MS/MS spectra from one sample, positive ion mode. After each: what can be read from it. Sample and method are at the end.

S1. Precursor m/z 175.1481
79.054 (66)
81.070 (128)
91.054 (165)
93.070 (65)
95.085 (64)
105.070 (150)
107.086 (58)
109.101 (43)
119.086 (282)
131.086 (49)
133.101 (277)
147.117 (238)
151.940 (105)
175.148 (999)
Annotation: Composition C13H19+; not identified further. May be an in-source fragment. (p = 1.00). RT = 8.0 min.
Fragment ions: 175.148 precursor; 147.117 C11H15+ (C2H4 lost); 133.101 C10H13+ (C3H6 lost); 131.086 C10H11+ (C3H8 lost); 119.086 C9H11+ (C4H8 lost); 109.101 C8H13+ (C5H6 lost); 107.086 C8H11+ (C5H8 lost); 105.070 C8H9+ (C5H10 lost); 95.085 C7H11+ (C6H8 lost); 93.070 C7H9+ (C6H10 lost); 91.054 C7H7+ (C6H12 lost); 81.070 C6H9+ (C7H10 lost); 79.054 C6H7+ (C7H12 lost)

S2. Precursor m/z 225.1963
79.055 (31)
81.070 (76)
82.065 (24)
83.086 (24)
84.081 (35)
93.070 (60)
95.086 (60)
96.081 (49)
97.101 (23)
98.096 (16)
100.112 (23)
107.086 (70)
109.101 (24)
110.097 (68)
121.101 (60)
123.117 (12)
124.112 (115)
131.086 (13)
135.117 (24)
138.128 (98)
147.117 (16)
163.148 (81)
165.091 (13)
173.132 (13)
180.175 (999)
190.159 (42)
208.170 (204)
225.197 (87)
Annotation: Ion C13H25N2O+, likely [M+H]+ of C13H24N2O; structure open. (p = 0.73). RT = 8.0 min.
Fragment ions: 225.197 precursor; 208.170 C13H22NO+ (NH3 lost); 190.159 C13H20N+ (H2O + NH3 lost); 180.175 C12H22N+ (CH3NO lost); 163.148 C12H19+ (CH6N2O lost); 138.128 C9H16N+ (C4H9NO lost); 124.112 C8H14N+; 121.101 C9H13+; 110.097 C7H12N+; 107.086 C8H11+; 96.081 C6H10N+; 95.086 C7H11+; 93.070 C7H9+; 81.070 C6H9+

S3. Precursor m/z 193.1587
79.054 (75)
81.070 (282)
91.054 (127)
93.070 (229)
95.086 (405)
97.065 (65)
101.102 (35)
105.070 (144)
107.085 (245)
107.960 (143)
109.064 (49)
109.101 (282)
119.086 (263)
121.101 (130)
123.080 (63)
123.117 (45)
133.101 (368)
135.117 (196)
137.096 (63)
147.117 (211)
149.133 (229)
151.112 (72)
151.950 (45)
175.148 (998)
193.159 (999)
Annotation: Composition C13H21O+; not identified further. (p = 1.00). RT = 8.1 min.
Fragment ions: 193.159 precursor; 175.148 C13H19+ (H2O lost); 151.112 C10H15O+ (C3H6 lost); 149.133 C11H17+ (C2H4O lost); 147.117 C11H15+ (C2H6O lost); 137.096 C9H13O+ (C4H8 lost); 135.117 C10H15+ (C3H6O lost); 133.101 C10H13+ (C3H8O lost); 123.117 C9H15+ (C4H6O lost); 123.080 C8H11O+ (C5H10 lost); 121.101 C9H13+ (C4H8O lost); 119.086 C9H11+ (C4H10O lost); 109.101 C8H13+ (C5H8O lost); 109.064 C7H9O+ (C6H12 lost); 107.085 C8H11+ (C5H10O lost); 105.070 C8H9+ (C5H12O lost); 97.065 C6H9O+ (C7H12 lost); 95.086 C7H11+ (C6H10O lost); 93.070 C7H9+; 91.054 C7H7+; 81.070 C6H9+; 79.054 C6H7+

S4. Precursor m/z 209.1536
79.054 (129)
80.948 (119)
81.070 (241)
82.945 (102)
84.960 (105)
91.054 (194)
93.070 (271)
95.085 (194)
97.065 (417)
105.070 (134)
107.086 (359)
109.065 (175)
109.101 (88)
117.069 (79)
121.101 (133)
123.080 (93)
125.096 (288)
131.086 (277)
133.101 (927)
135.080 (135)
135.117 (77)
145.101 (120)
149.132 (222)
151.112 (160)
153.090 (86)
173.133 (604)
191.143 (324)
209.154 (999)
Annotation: Composition C13H21O2+; not identified further. (p = 1.00). RT = 8.1 min.
Fragment ions: 209.154 precursor; 191.143 C13H19O+ (H2O lost); 173.133 C13H17+ (2 H2O lost); 153.090 C9H13O2+ (C4H8 lost); 151.112 C10H15O+ (C3H6O lost); 149.132 C11H17+ (C2H4O2 lost); 145.101 C11H13+ (C2H8O2 lost); 135.117 C10H15+ (C3H6O2 lost); 135.080 C9H11O+ (C4H10O lost); 133.101 C10H13+ (C3H8O2 lost); 131.086 C10H11+ (C3H10O2 lost); 125.096 C8H13O+ (C5H8O lost); 123.080 C8H11O+ (C5H10O lost); 121.101 C9H13+ (C4H8O2 lost); 109.101 C8H13+; 109.065 C7H9O+; 107.086 C8H11+; 105.070 C8H9+; 97.065 C6H9O+; 95.085 C7H11+; 93.070 C7H9+; 91.054 C7H7+; 81.070 C6H9+; 79.054 C6H7+

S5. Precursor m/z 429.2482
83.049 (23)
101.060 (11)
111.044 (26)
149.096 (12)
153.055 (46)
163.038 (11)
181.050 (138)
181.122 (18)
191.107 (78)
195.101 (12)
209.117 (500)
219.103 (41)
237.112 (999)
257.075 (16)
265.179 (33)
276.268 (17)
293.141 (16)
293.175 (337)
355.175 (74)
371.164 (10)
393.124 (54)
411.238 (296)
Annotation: Composition C22H37O8+; not identified further. (p = 0.98). RT = 8.1 min.
Fragment ions: 411.238 C22H35O7+ (H2O lost); 355.175 C18H27O7+ (C4H10O lost); 293.175 C17H25O4+; 237.112 C13H17O4+; 219.103 C13H15O3+; 209.117 C12H17O3+; 191.107 C12H15O2+; 181.050 C9H9O4+; 153.055 C8H9O3+

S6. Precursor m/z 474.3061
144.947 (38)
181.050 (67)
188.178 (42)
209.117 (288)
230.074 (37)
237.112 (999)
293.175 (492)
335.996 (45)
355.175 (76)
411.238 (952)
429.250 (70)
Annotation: Unknown. RT = 8.1 min

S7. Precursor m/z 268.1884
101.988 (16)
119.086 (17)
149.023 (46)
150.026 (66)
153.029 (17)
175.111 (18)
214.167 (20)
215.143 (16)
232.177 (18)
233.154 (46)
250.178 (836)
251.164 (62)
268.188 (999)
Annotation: No annotation. RT = 8.1 min

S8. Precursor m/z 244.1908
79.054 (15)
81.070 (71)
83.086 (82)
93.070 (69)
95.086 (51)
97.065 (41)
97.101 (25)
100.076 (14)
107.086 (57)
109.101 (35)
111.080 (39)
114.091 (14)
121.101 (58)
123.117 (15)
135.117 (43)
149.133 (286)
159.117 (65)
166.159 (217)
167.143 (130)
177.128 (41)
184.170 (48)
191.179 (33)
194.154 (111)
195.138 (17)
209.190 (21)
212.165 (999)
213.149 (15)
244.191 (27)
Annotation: Composition C13H26NO3+; not identified further. (p = 1.00). RT = 8.1 min.
Fragment ions: 244.191 precursor; 212.165 C12H22NO2+ (CH4O lost); 194.154 C12H20NO+ (CH6O2 lost); 184.170 C11H22NO+ (C2H4O2 lost); 177.128 C12H17O+ (CH9NO2 lost); 167.143 C11H19O+ (C2H7NO2 lost); 166.159 C11H20N+ (C2H6O3 lost); 159.117 C12H15+ (CH11NO3 lost); 149.133 C11H17+ (C2H9NO3 lost); 135.117 C10H15+; 121.101 C9H13+; 107.086 C8H11+; 97.065 C6H9O+; 95.086 C7H11+; 93.070 C7H9+; 83.086 C6H11+; 81.070 C6H9+

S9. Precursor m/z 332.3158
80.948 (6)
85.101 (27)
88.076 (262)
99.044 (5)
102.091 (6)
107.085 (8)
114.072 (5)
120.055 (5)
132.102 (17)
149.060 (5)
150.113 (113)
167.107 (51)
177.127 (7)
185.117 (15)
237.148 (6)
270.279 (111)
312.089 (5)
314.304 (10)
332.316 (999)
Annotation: Composition C19H42NO3+; not identified further. Likely class: Organonitrogen compounds. (p = 0.98). RT = 8.2 min.
Fragment ions: 332.316 precursor; 270.279 C17H36NO+ (C2H6O2 lost); 150.113 C6H16NO3+; 132.102 C6H14NO2+; 88.076 C4H10NO+; 85.101 C6H13+

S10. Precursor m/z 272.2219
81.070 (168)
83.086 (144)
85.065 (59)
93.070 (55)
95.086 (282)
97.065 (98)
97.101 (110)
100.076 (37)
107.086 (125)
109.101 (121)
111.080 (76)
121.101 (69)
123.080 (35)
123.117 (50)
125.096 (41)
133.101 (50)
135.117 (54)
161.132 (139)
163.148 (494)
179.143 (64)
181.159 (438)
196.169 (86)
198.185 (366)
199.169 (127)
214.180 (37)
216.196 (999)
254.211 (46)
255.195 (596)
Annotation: Composition C15H30NO3+; not identified further. (p = 1.00). RT = 8.3 min.
Fragment ions: 255.195 C15H27O3+ (NH3 lost); 254.211 C15H28NO2+ (H2O lost); 216.196 C12H26NO2+ (C3H4O lost); 199.169 C12H23O2+ (C3H7NO lost); 198.185 C12H24NO+ (C3H6O2 lost); 196.169 C12H22NO+ (C3H8O2 lost); 181.159 C12H21O+ (C3H9NO2 lost); 179.143 C12H19O+ (C3H11NO2 lost); 163.148 C12H19+; 161.132 C12H17+; 135.117 C10H15+; 133.101 C10H13+; 125.096 C8H13O+; 123.117 C9H15+; 121.101 C9H13+; 111.080 C7H11O+; 109.101 C8H13+; 107.086 C8H11+; 97.101 C7H13+; 97.065 C6H9O+; 95.086 C7H11+; 93.070 C7H9+; 85.065 C5H9O+; 83.086 C6H11+; 81.070 C6H9+

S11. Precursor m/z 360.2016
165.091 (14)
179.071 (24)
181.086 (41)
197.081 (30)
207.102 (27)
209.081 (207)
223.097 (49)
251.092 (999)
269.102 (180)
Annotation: Unassigned. RT = 8.3 min

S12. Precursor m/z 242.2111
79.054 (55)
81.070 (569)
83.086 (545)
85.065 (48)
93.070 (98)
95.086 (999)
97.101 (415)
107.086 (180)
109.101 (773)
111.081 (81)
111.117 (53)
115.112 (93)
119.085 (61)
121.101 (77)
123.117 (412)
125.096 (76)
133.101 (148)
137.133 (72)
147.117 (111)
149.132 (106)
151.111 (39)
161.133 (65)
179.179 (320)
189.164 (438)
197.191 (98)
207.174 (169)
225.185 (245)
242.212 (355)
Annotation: Composition C14H28NO2+; not identified further. (p = 1.00). RT = 8.3 min.
Fragment ions: 242.212 precursor; 225.185 C14H25O2+ (NH3 lost); 207.174 C14H23O+ (H2O + NH3 lost); 197.191 C13H25O+ (CH3NO lost); 189.164 C14H21+ (2 H2O + NH3 lost); 179.179 C13H23+ (CH5NO2 lost); 161.133 C12H17+ (C2H11NO2 lost); 149.132 C11H17+ (C3H11NO2 lost); 147.117 C11H15+ (C3H13NO2 lost); 137.133 C10H17+; 133.101 C10H13+; 125.096 C8H13O+; 123.117 C9H15+; 121.101 C9H13+; 119.085 C9H11+; 115.112 C7H15O+; 111.117 C8H15+; 111.081 C7H11O+; 109.101 C8H13+; 107.086 C8H11+; 97.101 C7H13+; 95.086 C7H11+; 93.070 C7H9+; 85.065 C5H9O+; 83.086 C6H11+; 81.070 C6H9+; 79.054 C6H7+

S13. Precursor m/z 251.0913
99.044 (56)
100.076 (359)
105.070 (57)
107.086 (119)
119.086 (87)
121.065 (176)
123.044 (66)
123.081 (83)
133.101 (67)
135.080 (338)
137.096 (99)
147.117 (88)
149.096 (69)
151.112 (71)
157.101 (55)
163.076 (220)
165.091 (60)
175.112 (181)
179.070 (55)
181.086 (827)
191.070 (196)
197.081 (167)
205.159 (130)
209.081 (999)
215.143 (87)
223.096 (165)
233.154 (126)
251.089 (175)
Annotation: Composition C13H15O5+; not identified further. (p = 0.99). RT = 8.3 min.
Fragment ions: 251.089 precursor; 223.096 C12H15O4+ (CO lost); 209.081 C11H13O4+ (C2H2O lost); 197.081 C10H13O4+ (C3H2O lost); 191.070 C11H11O3+ (C2H4O2 lost); 181.086 C10H13O3+ (C3H2O2 lost); 179.070 C10H11O3+ (C3H4O2 lost); 165.091 C10H13O2+ (C3H2O3 lost); 163.076 C10H11O2+ (C3H4O3 lost); 151.112 C10H15O+ (C3O4 lost); 149.096 C10H13O+; 137.096 C9H13O+; 135.080 C9H11O+; 133.101 C10H13+; 123.081 C8H11O+; 123.044 C7H7O2+; 121.065 C8H9O+; 119.086 C9H11+; 107.086 C8H11+; 105.070 C8H9+; 99.044 C5H7O2+

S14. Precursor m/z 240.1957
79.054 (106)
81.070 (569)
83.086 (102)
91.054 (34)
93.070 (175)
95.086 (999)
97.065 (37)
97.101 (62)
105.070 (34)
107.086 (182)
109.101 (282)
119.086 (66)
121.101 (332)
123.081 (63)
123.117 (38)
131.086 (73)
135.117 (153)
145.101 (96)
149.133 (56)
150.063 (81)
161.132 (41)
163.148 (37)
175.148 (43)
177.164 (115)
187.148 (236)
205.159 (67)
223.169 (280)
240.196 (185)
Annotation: Composition C14H26NO2+; not identified further. (p = 0.99). RT = 8.3 min.
Fragment ions: 240.196 precursor; 223.169 C14H23O2+ (NH3 lost); 205.159 C14H21O+ (H2O + NH3 lost); 187.148 C14H19+ (2 H2O + NH3 lost); 177.164 C13H21+ (CH5NO2 lost); 175.148 C13H19+ (CH7NO2 lost); 161.132 C12H17+ (C2H9NO2 lost); 149.133 C11H17+ (C3H9NO2 lost); 145.101 C11H13+ (C3H13NO2 lost); 135.117 C10H15+; 131.086 C10H11+; 123.081 C8H11O+; 121.101 C9H13+; 119.086 C9H11+; 109.101 C8H13+; 107.086 C8H11+; 97.101 C7H13+; 95.086 C7H11+; 93.070 C7H9+; 83.086 C6H11+; 81.070 C6H9+; 79.054 C6H7+

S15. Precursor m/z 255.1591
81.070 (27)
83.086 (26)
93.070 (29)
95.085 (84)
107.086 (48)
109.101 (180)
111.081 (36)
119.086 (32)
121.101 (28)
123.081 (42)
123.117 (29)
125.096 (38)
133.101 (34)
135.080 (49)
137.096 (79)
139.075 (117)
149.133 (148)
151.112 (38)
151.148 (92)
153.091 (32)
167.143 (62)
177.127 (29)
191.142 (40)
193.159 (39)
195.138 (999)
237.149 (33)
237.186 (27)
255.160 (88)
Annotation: Composition C14H23O4+; not identified further. (p = 0.99). RT = 8.4 min.
Fragment ions: 255.160 precursor; 195.138 C12H19O2+ (C2H4O2 lost); 167.143 C11H19O+ (C3H4O3 lost); 151.148 C11H19+; 149.133 C11H17+; 139.075 C8H11O2+; 137.096 C9H13O+; 135.080 C9H11O+; 123.081 C8H11O+; 109.101 C8H13+; 107.086 C8H11+; 95.085 C7H11+

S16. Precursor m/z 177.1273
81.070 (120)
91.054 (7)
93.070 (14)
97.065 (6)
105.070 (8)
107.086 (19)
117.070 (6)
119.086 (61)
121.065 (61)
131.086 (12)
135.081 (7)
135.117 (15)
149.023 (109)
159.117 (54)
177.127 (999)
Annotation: Composition C12H17O+; not identified further. (p = 1.00). RT = 8.5 min.
Fragment ions: 177.127 precursor; 159.117 C12H15+ (H2O lost); 135.117 C10H15+ (C2H2O lost); 135.081 C9H11O+ (C3H6 lost); 131.086 C10H11+ (C2H6O lost); 121.065 C8H9O+ (C4H8 lost); 119.086 C9H11+ (C3H6O lost); 117.070 C9H9+ (C3H8O lost); 107.086 C8H11+ (C4H6O lost); 105.070 C8H9+ (C4H8O lost); 97.065 C6H9O+ (C6H8 lost); 93.070 C7H9+ (C5H8O lost); 91.054 C7H7+ (C5H10O lost); 81.070 C6H9+ (C6H8O lost)
Possible structures for C12H16O [M+H]+ (probability): CC1=CCCC2(C)CCC(=O)C=C12 (in silico) 0.10; 4a,7-dimethyl-3,4,5,6-tetrahydronaphthalen-2-one, CC1=CC2=CC(=O)CCC2(C)CC1 0.06; 4a,5-dimethyl-3,4,7,8-tetrahydronaphthalen-2-one, CC1=CCCC2=CC(=O)CCC12C 0.06; 6-cyclohexylhex-3-en-5-yn-2-one, CC(=O)C=CC#CC1CCCCC1 0.06; CC1=CC2=CC(=O)CC(C)C2CC1 (in silico) 0.05; none of these 0.67

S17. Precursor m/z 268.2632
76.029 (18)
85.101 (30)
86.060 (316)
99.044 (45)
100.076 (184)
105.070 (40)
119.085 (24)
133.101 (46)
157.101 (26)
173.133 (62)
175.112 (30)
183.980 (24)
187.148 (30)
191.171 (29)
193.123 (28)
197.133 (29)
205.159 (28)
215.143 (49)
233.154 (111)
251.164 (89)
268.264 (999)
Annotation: Composition C17H34NO+; not identified further. Another ion of the same compound would help confirm this. (p = 0.92). RT = 8.5 min.
Fragment ions: 268.264 precursor; 133.101 C10H13+; 119.085 C9H11+; 105.070 C8H9+; 100.076 C5H10NO+; 86.060 C4H8NO+; 85.101 C6H13+

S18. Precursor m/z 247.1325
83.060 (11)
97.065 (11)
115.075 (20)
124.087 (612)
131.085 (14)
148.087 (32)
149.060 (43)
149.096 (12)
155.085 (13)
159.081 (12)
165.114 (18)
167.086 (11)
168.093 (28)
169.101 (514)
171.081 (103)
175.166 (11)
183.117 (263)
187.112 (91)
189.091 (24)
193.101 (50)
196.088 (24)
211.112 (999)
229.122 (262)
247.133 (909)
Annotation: Composition C15H19O3+; not identified further. (p = 1.00). RT = 8.5 min.
Fragment ions: 247.133 precursor; 229.122 C15H17O2+ (H2O lost); 211.112 C15H15O+ (2 H2O lost); 193.101 C15H13+ (3 H2O lost); 187.112 C13H15O+ (C2H4O2 lost); 183.117 C14H15+ (CH2O2 + H2O lost); 171.081 C12H11O+ (C3H8O2 lost); 169.101 C13H13+ (C2H6O3 lost); 149.060 C9H9O2+ (C6H10O lost)

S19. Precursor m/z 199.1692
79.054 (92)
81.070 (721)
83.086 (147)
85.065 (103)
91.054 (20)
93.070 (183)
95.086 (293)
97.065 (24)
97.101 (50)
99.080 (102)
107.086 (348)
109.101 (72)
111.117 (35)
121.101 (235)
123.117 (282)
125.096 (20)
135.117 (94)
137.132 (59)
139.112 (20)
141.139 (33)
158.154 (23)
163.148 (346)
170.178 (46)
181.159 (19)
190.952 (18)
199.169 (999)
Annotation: Composition C12H23O2+; not identified further. (p = 1.00). RT = 8.6 min.
Fragment ions: 199.169 precursor; 163.148 C12H19+ (2 H2O lost); 137.132 C10H17+ (C2H6O2 lost); 135.117 C10H15+ (C2H8O2 lost); 123.117 C9H15+ (C3H8O2 lost); 121.101 C9H13+ (C3H10O2 lost); 111.117 C8H15+ (C4H8O2 lost); 109.101 C8H13+ (C4H10O2 lost); 107.086 C8H11+ (C4H12O2 lost); 99.080 C6H11O+; 97.101 C7H13+; 95.086 C7H11+; 93.070 C7H9+; 85.065 C5H9O+; 83.086 C6H11+; 81.070 C6H9+; 79.054 C6H7+

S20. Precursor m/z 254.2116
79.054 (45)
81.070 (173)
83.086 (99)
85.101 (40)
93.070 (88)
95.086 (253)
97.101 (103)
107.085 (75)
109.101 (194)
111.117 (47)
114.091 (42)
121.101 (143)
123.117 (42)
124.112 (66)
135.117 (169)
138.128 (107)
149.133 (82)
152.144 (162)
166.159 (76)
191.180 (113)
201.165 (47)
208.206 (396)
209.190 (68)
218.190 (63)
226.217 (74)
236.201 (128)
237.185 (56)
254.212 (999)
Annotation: Composition C15H28NO2+; not identified further. (p = 0.99). RT = 8.6 min.
Fragment ions: 254.212 precursor; 237.185 C15H25O2+ (NH3 lost); 236.201 C15H26NO+ (H2O lost); 226.217 C14H28NO+ (CO lost); 218.190 C15H24N+ (2 H2O lost); 209.190 C14H25O+ (CH3NO lost); 208.206 C14H26N+ (CH2O2 lost); 201.165 C15H21+ (2 H2O + NH3 lost); 191.180 C14H23+ (CH5NO2 lost); 166.159 C11H20N+ (C4H8O2 lost); 152.144 C10H18N+; 149.133 C11H17+; 138.128 C9H16N+; 135.117 C10H15+; 124.112 C8H14N+; 123.117 C9H15+; 121.101 C9H13+; 114.091 C6H12NO+; 111.117 C8H15+; 109.101 C8H13+; 107.085 C8H11+; 97.101 C7H13+; 95.086 C7H11+; 93.070 C7H9+; 85.101 C6H13+; 83.086 C6H11+; 81.070 C6H9+; 79.054 C6H7+

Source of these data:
Source given for the study: Ocean Environmental Samples
Instrument: Q Exactive
Method: Q Exactive LC-MS
Dataset: 220420 PlumesBlooms EnvMetabOrbi
Tags: Ocean
